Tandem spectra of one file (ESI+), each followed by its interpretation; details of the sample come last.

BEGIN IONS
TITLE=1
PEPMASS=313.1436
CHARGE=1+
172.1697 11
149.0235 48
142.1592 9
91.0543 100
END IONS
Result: [M+H]+ of C19H20O4: Benzyl butyl phthalate, CCCCOC(=O)c1ccccc1C(=O)OCc1ccccc1, or an isomer much like it. Confidence 0.93. Observed at 10.4 min.
Candidates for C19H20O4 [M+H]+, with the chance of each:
- Benzyl butyl phthalate, CCCCOC(=O)c1ccccc1C(=O)OCc1ccccc1: 93%
- none of these: 7%
Peaks:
- 91.0543: C7H7+
- 149.0235: C8H5O3+

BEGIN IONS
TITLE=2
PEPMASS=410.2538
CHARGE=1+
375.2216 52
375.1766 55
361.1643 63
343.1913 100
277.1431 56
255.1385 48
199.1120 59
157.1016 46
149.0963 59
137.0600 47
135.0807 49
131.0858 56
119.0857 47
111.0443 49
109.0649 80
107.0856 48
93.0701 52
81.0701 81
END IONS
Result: Ion C22H36NO6+, likely [M+NH4]+ of C22H32O6; structure open. Confidence 0.98. Observed at 9.1 min.
Peaks:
- 81.0701: C6H9+
- 93.0701: C7H9+
- 107.0856: C8H11+
- 109.0649: C7H9O+
- 111.0443: C6H7O2+
- 119.0857: C9H11+
- 131.0858: C10H11+
- 135.0807: C9H11O+
- 137.0600: C8H9O2+
- 149.0963: C10H13O+
- 157.1016: C12H13+
- 199.1120: C14H15O+
- 277.1431: C16H21O4+
- 343.1913: C21H27O4+ loss of CH9NO2

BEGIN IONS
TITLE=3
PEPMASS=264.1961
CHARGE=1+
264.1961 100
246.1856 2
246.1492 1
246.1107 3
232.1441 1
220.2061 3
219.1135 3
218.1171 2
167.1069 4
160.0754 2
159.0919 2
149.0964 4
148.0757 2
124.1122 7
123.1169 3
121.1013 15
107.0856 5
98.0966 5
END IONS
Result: Composition C16H26NO2+; not identified further. Confidence 1.00. Observed at 3.8 min.
Peaks:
- 98.0966: C6H12N+
- 107.0856: C8H11+
- 121.1013: C9H13+
- 123.1169: C9H15+
- 124.1122: C8H14N+
- 148.0757: C9H10NO+
- 149.0964: C10H13O+
- 167.1069: C10H15O2+ loss of C6H11N
- 220.2061: C15H26N+ loss of CO2
- 246.1856: C16H24NO+ loss of H2O
- 264.1961: C16H26NO2+ precursor

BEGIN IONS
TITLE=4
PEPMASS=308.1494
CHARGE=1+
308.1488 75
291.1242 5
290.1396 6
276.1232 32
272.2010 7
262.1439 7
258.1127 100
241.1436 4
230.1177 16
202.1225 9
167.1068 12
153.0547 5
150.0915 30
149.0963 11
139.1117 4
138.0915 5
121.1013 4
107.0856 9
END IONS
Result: Ion C16H22NO5+, likely [M+H]+ of C16H21NO5; structure open. Confidence 0.88. Observed at 5.6 min.
Peaks:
- 107.0856: C8H11+
- 121.1013: C9H13+
- 138.0915: C8H12NO+
- 139.1117: C9H15O+
- 149.0963: C10H13O+
- 150.0915: C9H12NO+
- 153.0547: C8H9O3+
- 167.1068: C10H15O2+
- 202.1225: C13H16NO+
- 230.1177: C14H16NO2+ loss of C2H6O3
- 241.1436: C13H21O4+ loss of C3HNO
- 258.1127: C15H16NO3+ loss of CH6O2
- 262.1439: C15H20NO3+ loss of CH2O2
- 276.1232: C15H18NO4+ loss of CH4O
- 290.1396: C16H20NO4+ loss of H2O
- 308.1488: C16H22NO5+ precursor

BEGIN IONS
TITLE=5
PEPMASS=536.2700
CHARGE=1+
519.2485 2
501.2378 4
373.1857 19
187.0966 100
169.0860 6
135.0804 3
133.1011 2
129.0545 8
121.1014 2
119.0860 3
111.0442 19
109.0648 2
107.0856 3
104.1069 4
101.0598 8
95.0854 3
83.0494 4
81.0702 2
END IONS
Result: Ion C24H42NO12+, likely [M+NH4]+ of C24H38O12; structure open. Likely class: Carboxylic acids and derivatives. Confidence 0.95. Observed at 8.1 min.
Peaks:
- 83.0494: C5H7O+
- 101.0598: C5H9O2+
- 111.0442: C6H7O2+
- 129.0545: C6H9O3+
- 169.0860: C9H13O3+
- 187.0966: C9H15O4+
- 373.1857: C18H29O8+

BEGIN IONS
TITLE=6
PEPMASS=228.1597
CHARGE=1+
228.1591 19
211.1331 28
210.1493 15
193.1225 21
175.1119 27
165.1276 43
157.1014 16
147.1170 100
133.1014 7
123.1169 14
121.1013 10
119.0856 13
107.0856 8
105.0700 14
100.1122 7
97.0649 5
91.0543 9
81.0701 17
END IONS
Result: Level 3: related to the [M+H]+ ion of a known compound, NC(CCCCCC(=O)O)CCCCC(=O)O, with -H2O (-18.0106 Da). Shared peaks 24, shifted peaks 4. That gives C12H22NO3+. Most simply water lost: an anhydro form, or an in-source dehydration ion of the same compound, position undetermined. The scaffold is a hypothesis. Observed at 5.4 min.
Peaks:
- 81.0701: C6H9+
- 91.0543: C7H7+
- 97.0649: C6H9O+
- 105.0700: C8H9+
- 107.0856: C8H11+
- 119.0856: C9H11+
- 121.1013: C9H13+
- 123.1169: C9H15+
- 133.1014: C10H13+ loss of C2H9NO3
- 147.1170: C11H15+ loss of CH7NO3
- 157.1014: C12H13+ loss of H9NO3
- 165.1276: C11H17O+ loss of CH5NO2
- 175.1119: C12H15O+ loss of 2 H2O + NH3
- 193.1225: C12H17O2+ loss of H2O + NH3
- 211.1331: C12H19O3+ loss of NH3
- 228.1591: C12H22NO3+ precursor

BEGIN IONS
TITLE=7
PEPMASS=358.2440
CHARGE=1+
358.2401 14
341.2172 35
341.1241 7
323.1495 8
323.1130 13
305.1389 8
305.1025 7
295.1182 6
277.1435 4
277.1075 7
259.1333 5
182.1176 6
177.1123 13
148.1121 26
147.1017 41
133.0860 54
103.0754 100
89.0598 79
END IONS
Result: Composition C15H36NO8+; not identified further. Confidence 1.00. Observed at 3.9 min.
Peaks:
- 89.0598: C4H9O2+
- 103.0754: C5H11O2+
- 133.0860: C6H13O3+
- 147.1017: C7H15O3+
- 177.1123: C8H17O4+
- 182.1176: C10H16NO2+
- 341.2172: C15H33O8+ loss of NH3
- 358.2401: C15H36NO8+ precursor

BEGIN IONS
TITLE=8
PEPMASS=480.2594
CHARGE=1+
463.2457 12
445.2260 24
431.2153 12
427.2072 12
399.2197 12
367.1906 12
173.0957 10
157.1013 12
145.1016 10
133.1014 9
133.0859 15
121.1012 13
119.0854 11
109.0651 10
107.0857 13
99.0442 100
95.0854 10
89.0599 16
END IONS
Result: Ion C25H38NO8+, likely [M+NH4]+ of C25H34O8; structure open. Confidence 0.95. Observed at 8.1 min.
Peaks:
- 89.0599: C4H9O2+
- 95.0854: C7H11+
- 99.0442: C5H7O2+
- 107.0857: C8H11+
- 109.0651: C7H9O+
- 119.0854: C9H11+
- 121.1012: C9H13+
- 133.0859: C6H13O3+
- 133.1014: C10H13+
- 145.1016: C11H13+
- 157.1013: C12H13+
- 173.0957: C12H13O+
- 367.1906: C23H27O4+

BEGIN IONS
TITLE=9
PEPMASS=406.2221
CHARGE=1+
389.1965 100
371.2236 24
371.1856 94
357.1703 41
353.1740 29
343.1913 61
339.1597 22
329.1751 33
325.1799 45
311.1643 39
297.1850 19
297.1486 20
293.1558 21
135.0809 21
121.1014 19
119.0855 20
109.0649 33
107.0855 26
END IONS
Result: Ion C22H32NO6+, likely [M+NH4]+ of C22H28O6; structure open. Confidence 0.97. Observed at 8.5 min.
Peaks:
- 107.0855: C8H11+
- 109.0649: C7H9O+
- 119.0855: C9H11+
- 121.1014: C9H13+
- 135.0809: C9H11O+
- 297.1486: C19H21O3+
- 297.1850: C20H25O2+
- 311.1643: C20H23O3+ loss of C2H9NO3
- 325.1799: C21H25O3+ loss of CH7NO3
- 329.1751: C20H25O4+ loss of C2H7NO2
- 339.1597: C21H23O4+ loss of CH9NO2
- 343.1913: C21H27O4+ loss of CH5NO2
- 357.1703: C21H25O5+ loss of CH7NO
- 371.1856: C22H27O5+ loss of H2O + NH3
- 389.1965: C22H29O6+ loss of NH3

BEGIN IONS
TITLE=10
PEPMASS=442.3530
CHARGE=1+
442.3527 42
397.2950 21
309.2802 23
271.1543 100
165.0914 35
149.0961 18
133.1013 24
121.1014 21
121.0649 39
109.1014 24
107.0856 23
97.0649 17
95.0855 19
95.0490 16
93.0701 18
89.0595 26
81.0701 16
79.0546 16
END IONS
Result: Ion formula probably C25H48NO5+. Confidence 0.59. Observed at 10.6 min.
Peaks:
- 79.0546: C6H7+
- 81.0701: C6H9+
- 93.0701: C7H9+
- 95.0490: C6H7O+
- 95.0855: C7H11+
- 97.0649: C6H9O+
- 107.0856: C8H11+
- 109.1014: C8H13+
- 121.0649: C8H9O+
- 121.1014: C9H13+
- 133.1013: C10H13+
- 149.0961: C10H13O+
- 165.0914: C10H13O2+
- 271.1543: C14H23O5+
- 397.2950: C23H41O5+ loss of C2H7N
- 442.3527: C25H48NO5+ precursor

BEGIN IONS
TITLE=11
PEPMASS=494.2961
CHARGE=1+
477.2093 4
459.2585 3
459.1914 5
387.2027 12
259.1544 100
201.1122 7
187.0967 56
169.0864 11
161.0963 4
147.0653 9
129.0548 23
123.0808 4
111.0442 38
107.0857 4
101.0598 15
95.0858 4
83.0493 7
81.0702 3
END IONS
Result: Ion C23H44NO10+, likely [M+NH4]+ of C23H40O10; structure open. Confidence 0.98. Observed at 7.6 min.
Peaks:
- 83.0493: C5H7O+
- 95.0858: C7H11+
- 101.0598: C5H9O2+
- 111.0442: C6H7O2+
- 129.0548: C6H9O3+
- 147.0653: C6H11O4+
- 169.0864: C9H13O3+
- 187.0967: C9H15O4+
- 201.1122: C10H17O4+
- 259.1544: C13H23O5+

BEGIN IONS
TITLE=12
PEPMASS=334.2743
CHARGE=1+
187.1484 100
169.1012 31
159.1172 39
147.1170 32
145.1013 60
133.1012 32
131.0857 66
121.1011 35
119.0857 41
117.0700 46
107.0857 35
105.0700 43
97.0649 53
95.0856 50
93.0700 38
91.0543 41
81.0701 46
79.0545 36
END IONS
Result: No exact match. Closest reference: Androsterone, CC12CCC3C(CCC4CC(O)CCC43C)C1CCC2=O ([M+NH4]+ 308.2584), shifted by +26.0157 (+C2H2). 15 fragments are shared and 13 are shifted. Ion C21H36NO2+, neutral C21H32O2. The formula is firmer than the structure. Observed at 10.6 min.
Peaks:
- 79.0545: C6H7+
- 81.0701: C6H9+
- 91.0543: C7H7+
- 93.0700: C7H9+
- 95.0856: C7H11+
- 97.0649: C6H9O+
- 105.0700: C8H9+
- 107.0857: C8H11+
- 117.0700: C9H9+
- 119.0857: C9H11+
- 121.1011: C9H13+
- 131.0857: C10H11+
- 133.1012: C10H13+
- 145.1013: C11H13+
- 147.1170: C11H15+
- 159.1172: C12H15+
- 169.1012: C13H13+
- 187.1484: C14H19+

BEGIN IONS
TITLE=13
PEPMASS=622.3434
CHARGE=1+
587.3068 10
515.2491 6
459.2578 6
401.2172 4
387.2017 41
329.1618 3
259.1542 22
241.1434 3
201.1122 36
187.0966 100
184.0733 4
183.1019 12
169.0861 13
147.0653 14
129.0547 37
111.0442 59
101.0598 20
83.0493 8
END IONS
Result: Ion C29H52NO13+, likely [M+NH4]+ of C29H48O13; structure open. Confidence 0.99. Observed at 8.9 min.
Peaks:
- 83.0493: C5H7O+
- 101.0598: C5H9O2+
- 111.0442: C6H7O2+
- 129.0547: C6H9O3+
- 147.0653: C6H11O4+
- 169.0861: C9H13O3+
- 183.1019: C10H15O3+
- 187.0966: C9H15O4+
- 201.1122: C10H17O4+
- 259.1542: C13H23O5+
- 387.2017: C19H31O8+
- 587.3068: C29H47O12+ loss of H2O + NH3

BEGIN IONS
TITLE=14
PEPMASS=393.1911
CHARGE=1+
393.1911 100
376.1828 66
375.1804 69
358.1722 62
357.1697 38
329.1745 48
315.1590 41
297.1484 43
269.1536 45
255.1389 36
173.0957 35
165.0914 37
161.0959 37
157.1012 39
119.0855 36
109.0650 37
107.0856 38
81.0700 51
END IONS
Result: Composition C21H29O7+; not identified further. Confidence 0.99. Observed at 7.1 min.
Peaks:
- 81.0700: C6H9+
- 107.0856: C8H11+
- 109.0650: C7H9O+
- 119.0855: C9H11+
- 157.1012: C12H13+
- 161.0959: C11H13O+
- 165.0914: C10H13O2+
- 173.0957: C12H13O+
- 255.1389: C17H19O2+
- 269.1536: C18H21O2+
- 297.1484: C19H21O3+ loss of C2H8O4
- 315.1590: C19H23O4+ loss of C2H6O3
- 329.1745: C20H25O4+ loss of CH2O2 + H2O
- 357.1697: C21H25O5+ loss of 2 H2O
- 375.1804: C21H27O6+ loss of H2O
- 393.1911: C21H29O7+ precursor

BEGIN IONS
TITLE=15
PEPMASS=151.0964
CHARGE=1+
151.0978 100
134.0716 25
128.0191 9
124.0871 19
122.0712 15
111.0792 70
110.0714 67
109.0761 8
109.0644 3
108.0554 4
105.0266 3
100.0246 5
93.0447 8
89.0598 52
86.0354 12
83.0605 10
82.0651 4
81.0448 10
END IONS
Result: Composition C7H11N4+; not identified further. Confidence 0.91. Observed at 11.0 min.
Peaks:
- 81.0448: C4H5N2+ loss of C3H6N2
- 82.0651: C5H8N+ loss of C2H3N3
- 83.0605: C4H7N2+ loss of C3H4N2
- 93.0447: C5H5N2+ loss of C2H6N2
- 108.0554: C5H6N3+ loss of C2H5N
- 109.0761: C6H9N2+ loss of CH2N2
- 110.0714: C5H8N3+ loss of C2H3N
- 122.0712: C6H8N3+ loss of CH3N
- 124.0871: C6H10N3+ loss of HCN
- 134.0716: C7H8N3+ loss of NH3
- 151.0978: C7H11N4+ precursor

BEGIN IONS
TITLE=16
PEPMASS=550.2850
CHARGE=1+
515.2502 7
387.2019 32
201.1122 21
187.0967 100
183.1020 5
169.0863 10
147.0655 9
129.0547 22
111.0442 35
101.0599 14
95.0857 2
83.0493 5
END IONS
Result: Ion C25H44NO12+, likely [M+NH4]+ of C25H40O12; structure open. Confidence 0.96. Observed at 8.4 min.
Peaks:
- 83.0493: C5H7O+
- 101.0599: C5H9O2+
- 111.0442: C6H7O2+
- 129.0547: C6H9O3+
- 147.0655: C6H11O4+
- 169.0863: C9H13O3+
- 183.1020: C10H15O3+
- 187.0967: C9H15O4+
- 201.1122: C10H17O4+
- 387.2019: C19H31O8+
- 515.2502: C25H39O11+ loss of H2O + NH3

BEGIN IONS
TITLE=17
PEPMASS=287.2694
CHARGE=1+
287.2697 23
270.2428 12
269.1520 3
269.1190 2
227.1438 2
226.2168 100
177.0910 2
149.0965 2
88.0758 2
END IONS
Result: Ion C16H35N2O2+, likely [M+H]+ of C16H34N2O2; structure open. Confidence 0.97. Observed at 7.8 min.
Candidates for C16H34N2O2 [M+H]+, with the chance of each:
- N-[2-(2-hydroxyethylamino)ethyl]dodecanamide, CCCCCCCCCCCC(=O)NCCNCCO: 46%
- none of these: 54%
Peaks:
- 226.2168: C14H28NO+ loss of C2H7NO
- 270.2428: C16H32NO2+ loss of NH3
- 287.2697: C16H35N2O2+ precursor

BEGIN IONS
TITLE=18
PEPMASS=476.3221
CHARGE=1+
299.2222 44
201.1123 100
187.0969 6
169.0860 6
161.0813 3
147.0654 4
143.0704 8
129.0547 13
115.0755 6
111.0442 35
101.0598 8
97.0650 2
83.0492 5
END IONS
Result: Composition C24H46NO8+; not identified further. Confidence 0.99. Observed at 10.8 min.
Peaks:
- 83.0492: C5H7O+
- 101.0598: C5H9O2+
- 111.0442: C6H7O2+
- 115.0755: C6H11O2+
- 129.0547: C6H9O3+
- 143.0704: C7H11O3+
- 169.0860: C9H13O3+
- 187.0969: C9H15O4+
- 201.1123: C10H17O4+
- 299.2222: C17H31O4+

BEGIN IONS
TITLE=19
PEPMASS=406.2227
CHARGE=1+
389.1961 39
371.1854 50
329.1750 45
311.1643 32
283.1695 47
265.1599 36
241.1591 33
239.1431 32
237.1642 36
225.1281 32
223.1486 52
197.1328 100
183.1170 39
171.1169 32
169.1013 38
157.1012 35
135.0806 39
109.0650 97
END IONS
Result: Ion C22H32NO6+, likely [M+NH4]+ of C22H28O6; structure open. Confidence 1.00. Observed at 9.0 min.
Peaks:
- 109.0650: C7H9O+
- 135.0806: C9H11O+
- 157.1012: C12H13+
- 169.1013: C13H13+
- 171.1169: C13H15+
- 183.1170: C14H15+
- 197.1328: C15H17+
- 223.1486: C17H19+
- 225.1281: C16H17O+
- 237.1642: C18H21+
- 239.1431: C17H19O+
- 241.1591: C17H21O+
- 265.1599: C19H21O+
- 283.1695: C19H23O2+
- 311.1643: C20H23O3+ loss of C2H9NO3
- 329.1750: C20H25O4+ loss of C2H7NO2
- 371.1854: C22H27O5+ loss of H2O + NH3
- 389.1961: C22H29O6+ loss of NH3

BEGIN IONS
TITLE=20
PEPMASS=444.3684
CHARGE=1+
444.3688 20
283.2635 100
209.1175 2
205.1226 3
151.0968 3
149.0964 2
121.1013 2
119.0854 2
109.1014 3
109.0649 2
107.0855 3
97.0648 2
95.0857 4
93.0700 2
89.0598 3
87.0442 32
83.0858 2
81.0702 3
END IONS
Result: Composition C25H50NO5+; not identified further. Confidence 0.97. Observed at 10.1 min.
Candidates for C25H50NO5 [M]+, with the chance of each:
- CCCCCCCCCCCCCCCC(=O)OCC[N+](C)(CCO)CCOC(C)=O (in silico): 10%
- CCCCCCCCCCCCCCCC(=O)OCCOC(=O)CC(O)C[N+](C)(C)C (in silico): 3%
- none of these: 87%
Peaks:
- 87.0442: C4H7O2+
- 283.2635: C18H35O2+
- 444.3688: C25H50NO5+ precursor

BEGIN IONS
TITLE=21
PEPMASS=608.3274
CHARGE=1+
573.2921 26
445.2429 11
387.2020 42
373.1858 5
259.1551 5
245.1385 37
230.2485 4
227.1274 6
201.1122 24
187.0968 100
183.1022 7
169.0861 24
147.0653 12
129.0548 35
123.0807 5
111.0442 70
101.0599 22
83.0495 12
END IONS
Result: Ion C28H50NO13+, likely [M+NH4]+ of C28H46O13; structure open. Confidence 0.95. Observed at 8.8 min.
Peaks:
- 83.0495: C5H7O+
- 101.0599: C5H9O2+
- 111.0442: C6H7O2+
- 123.0807: C8H11O+
- 129.0548: C6H9O3+
- 147.0653: C6H11O4+
- 169.0861: C9H13O3+
- 183.1022: C10H15O3+
- 187.0968: C9H15O4+
- 201.1122: C10H17O4+
- 227.1274: C12H19O4+
- 230.2485: C14H32NO+
- 245.1385: C12H21O5+
- 259.1551: C13H23O5+
- 373.1858: C18H29O8+
- 387.2020: C19H31O8+
- 445.2429: C22H37O9+
- 573.2921: C28H45O12+ loss of H2O + NH3

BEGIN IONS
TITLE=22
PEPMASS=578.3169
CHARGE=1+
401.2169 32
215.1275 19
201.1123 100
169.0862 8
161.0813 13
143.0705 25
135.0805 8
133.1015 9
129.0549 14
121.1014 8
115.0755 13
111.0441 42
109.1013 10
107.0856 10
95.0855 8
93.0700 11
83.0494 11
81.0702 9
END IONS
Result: Ion C27H48NO12+, likely [M+NH4]+ of C27H44O12; structure open. Confidence 0.96. Observed at 10.0 min.
Peaks:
- 81.0702: C6H9+
- 83.0494: C5H7O+
- 93.0700: C7H9+
- 95.0855: C7H11+
- 107.0856: C8H11+
- 109.1013: C8H13+
- 111.0441: C6H7O2+
- 115.0755: C6H11O2+
- 121.1014: C9H13+
- 129.0549: C6H9O3+
- 133.1015: C10H13+
- 135.0805: C9H11O+
- 143.0705: C7H11O3+
- 161.0813: C7H13O4+
- 169.0862: C9H13O3+
- 201.1123: C10H17O4+
- 215.1275: C11H19O4+
- 401.2169: C20H33O8+

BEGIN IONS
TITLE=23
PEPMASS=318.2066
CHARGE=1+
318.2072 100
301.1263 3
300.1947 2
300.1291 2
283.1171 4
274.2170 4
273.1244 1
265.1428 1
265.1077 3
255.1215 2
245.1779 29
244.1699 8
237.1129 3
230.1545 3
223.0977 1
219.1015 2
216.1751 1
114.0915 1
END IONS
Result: Composition C19H28NO3+; not identified further. Confidence 1.00. Observed at 3.7 min.
Peaks:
- 114.0915: C6H12NO+
- 216.1751: C15H22N+
- 219.1015: C13H15O3+ loss of C6H13N
- 230.1545: C15H20NO+ loss of C4H8O2
- 244.1699: C16H22NO+ loss of C3H6O2
- 245.1779: C16H23NO+•
- 274.2170: C18H28NO+ loss of CO2
- 318.2072: C19H28NO3+ precursor

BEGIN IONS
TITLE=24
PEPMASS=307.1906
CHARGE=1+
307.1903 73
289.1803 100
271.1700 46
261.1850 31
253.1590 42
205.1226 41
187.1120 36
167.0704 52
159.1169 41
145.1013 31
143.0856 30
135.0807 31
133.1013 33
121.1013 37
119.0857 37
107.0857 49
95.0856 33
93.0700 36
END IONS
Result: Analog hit: 12,15-dihydroxy-7-methyl-8-oxabicyclo[11.3.0]hexadeca-2,10-dien-9-one | CC1CCCC=CC2CC(O)CC2C(O)C=CC(=O)O1 | [M+H-H2O]+ | delta +44.0262 | +C2H4O. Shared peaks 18, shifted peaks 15. Ion formula C18H27O4+. The scaffold is a hypothesis. Observed at 9.5 min.
Peaks:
- 93.0700: C7H9+
- 95.0856: C7H11+
- 107.0857: C8H11+
- 119.0857: C9H11+
- 121.1013: C9H13+
- 133.1013: C10H13+
- 135.0807: C9H11O+
- 143.0856: C11H11+
- 145.1013: C11H13+
- 159.1169: C12H15+
- 187.1120: C13H15O+
- 253.1590: C18H21O+ loss of 3 H2O
- 261.1850: C17H25O2+ loss of CH2O2
- 271.1700: C18H23O2+ loss of 2 H2O
- 289.1803: C18H25O3+ loss of H2O
- 307.1903: C18H27O4+ precursor

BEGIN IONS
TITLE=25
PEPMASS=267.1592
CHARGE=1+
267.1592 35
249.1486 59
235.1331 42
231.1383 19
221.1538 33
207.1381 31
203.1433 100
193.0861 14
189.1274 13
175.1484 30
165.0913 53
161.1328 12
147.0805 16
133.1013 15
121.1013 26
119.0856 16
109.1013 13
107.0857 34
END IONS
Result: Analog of Terrecyclic Acid (C=C1C(=O)CC2C3CCC(C(=O)O)C12CC3(C)C); mass difference +18.0106, +H2O. (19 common, 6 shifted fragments) That gives C15H23O4+. The link is tentative. Observed at 8.9 min.
Peaks:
- 107.0857: C8H11+
- 119.0856: C9H11+
- 121.1013: C9H13+
- 133.1013: C10H13+
- 147.0805: C10H11O+
- 161.1328: C12H17+
- 165.0913: C10H13O2+
- 175.1484: C13H19+ loss of C2H4O4
- 189.1274: C13H17O+ loss of C2H6O3
- 193.0861: C11H13O3+ loss of C4H10O
- 203.1433: C14H19O+ loss of CH2O2 + H2O
- 207.1381: C13H19O2+ loss of C2H4O2
- 221.1538: C14H21O2+ loss of CH2O2
- 231.1383: C15H19O2+ loss of 2 H2O
- 249.1486: C15H21O3+ loss of H2O
- 267.1592: C15H23O4+ precursor

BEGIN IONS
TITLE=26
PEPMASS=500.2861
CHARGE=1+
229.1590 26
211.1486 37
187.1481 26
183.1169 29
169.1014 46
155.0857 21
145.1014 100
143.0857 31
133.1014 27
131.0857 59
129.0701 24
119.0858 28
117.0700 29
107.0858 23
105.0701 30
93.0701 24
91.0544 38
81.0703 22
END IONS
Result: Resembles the [M+NH4]+ spectrum of a known compound (C=CC1(C)CC(OC(=O)C(=CCOC(C)=O)CO)C(C(=C)C(=O)OC)C(O)C1C(=C)CO, m/z 470.2385); the precursor differs by +C2H6. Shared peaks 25, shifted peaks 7. Ion C25H42NO9+, neutral C25H38O9. The formula is firmer than the structure. Observed at 8.6 min.
Peaks:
- 81.0703: C6H9+
- 91.0544: C7H7+
- 93.0701: C7H9+
- 105.0701: C8H9+
- 107.0858: C8H11+
- 117.0700: C9H9+
- 119.0858: C9H11+
- 129.0701: C10H9+
- 131.0857: C10H11+
- 133.1014: C10H13+
- 143.0857: C11H11+
- 145.1014: C11H13+
- 155.0857: C12H11+
- 183.1169: C14H15+
- 187.1481: C14H19+
- 211.1486: C16H19+
- 229.1590: C16H21O+

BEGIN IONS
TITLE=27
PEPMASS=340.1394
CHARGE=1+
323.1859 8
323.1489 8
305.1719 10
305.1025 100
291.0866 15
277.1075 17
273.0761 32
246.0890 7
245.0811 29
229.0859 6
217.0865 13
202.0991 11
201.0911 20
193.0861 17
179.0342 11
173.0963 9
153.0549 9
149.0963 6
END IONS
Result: Ion C16H22NO7+, likely [M+NH4]+ of C16H18O7; structure open. Confidence 1.00. Observed at 7.8 min.
Peaks:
- 149.0963: C10H13O+
- 153.0549: C8H9O3+
- 173.0963: C12H13O+
- 179.0342: C9H7O4+
- 193.0861: C11H13O3+
- 201.0911: C13H13O2+
- 202.0991: C13H14O2+•
- 217.0865: C13H13O3+
- 229.0859: C14H13O3+
- 245.0811: C14H13O4+ loss of C2H9NO3
- 273.0761: C15H13O5+ loss of CH9NO2
- 277.1075: C15H17O5+ loss of CH5NO2
- 291.0866: C15H15O6+ loss of CH7NO
- 305.1025: C16H17O6+ loss of H2O + NH3

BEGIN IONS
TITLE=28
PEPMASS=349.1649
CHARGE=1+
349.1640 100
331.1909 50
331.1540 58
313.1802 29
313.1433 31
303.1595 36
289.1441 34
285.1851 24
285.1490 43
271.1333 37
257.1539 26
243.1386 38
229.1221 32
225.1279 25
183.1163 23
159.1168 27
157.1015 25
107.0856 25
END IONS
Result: Composition C19H25O6+; not identified further. Confidence 1.00. Observed at 7.0 min.
Peaks:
- 107.0856: C8H11+
- 157.1015: C12H13+
- 159.1168: C12H15+
- 183.1163: C14H15+
- 225.1279: C16H17O+
- 229.1221: C15H17O2+
- 243.1386: C16H19O2+
- 257.1539: C17H21O2+ loss of C2H4O4
- 271.1333: C17H19O3+ loss of C2H6O3
- 285.1490: C18H21O3+ loss of CH2O2 + H2O
- 289.1441: C17H21O4+ loss of C2H4O2
- 303.1595: C18H23O4+ loss of CH2O2
- 313.1433: C19H21O4+ loss of 2 H2O
- 331.1540: C19H23O5+ loss of H2O
- 349.1640: C19H25O6+ precursor

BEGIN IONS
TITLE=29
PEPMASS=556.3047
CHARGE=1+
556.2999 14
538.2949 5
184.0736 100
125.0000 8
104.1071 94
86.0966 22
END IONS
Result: Ion C28H47NO8P+, likely [M+H]+ of C28H46NO8P; structure open. Confidence 0.74. Observed at 8.2 min.
Peaks:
- 86.0966: C5H12N+
- 104.1071: C5H14NO+
- 125.0000: C2H6O4P+
- 184.0736: C5H15NO4P+
- 538.2949: C28H45NO7P+ loss of H2O
- 556.2999: C28H47NO8P+ precursor

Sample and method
Source given for the study: Ocean Environmental Samples
Instrument: Q Exactive
Method: Q Exactive
Study: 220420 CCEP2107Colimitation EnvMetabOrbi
Keywords: Ocean
